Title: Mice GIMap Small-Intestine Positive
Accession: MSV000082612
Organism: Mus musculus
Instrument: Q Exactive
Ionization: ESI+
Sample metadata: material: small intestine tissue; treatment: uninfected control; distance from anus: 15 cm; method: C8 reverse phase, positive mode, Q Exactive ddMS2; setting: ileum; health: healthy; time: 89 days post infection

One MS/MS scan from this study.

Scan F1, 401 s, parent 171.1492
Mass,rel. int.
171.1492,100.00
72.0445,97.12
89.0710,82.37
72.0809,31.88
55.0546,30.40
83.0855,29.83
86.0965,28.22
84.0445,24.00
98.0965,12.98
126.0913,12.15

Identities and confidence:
F1 (171.1492): Ion C9H19N2O+, likely [M+H]+ of C9H18N2O; structure open.
Ranked candidates for C9H18N2O [M+H]+: 3-Cyclohexyl-1,1-dimethylurea, CN(C)C(=O)NC1CCCCC1, p=0.16 | something else, p=0.84
Assigned peaks: 171.1492 = C9H19N2O+ (precursor) | 126.0913 = C7H12NO+ (C2H7N lost) | 98.0965 = C6H12N+ (C3H7NO lost) | 89.0710 = C3H9N2O+ (C6H10 lost) | 86.0965 = C5H12N+ (C4H7NO lost) | 84.0445 = C4H6NO+ (C5H13N lost) | 83.0855 = C6H11+ (C3H8N2O lost) | 72.0809 = C4H10N+ (C5H9NO lost) | 72.0445 = C3H6NO+ (C6H13N lost) | 55.0546 = C4H7+
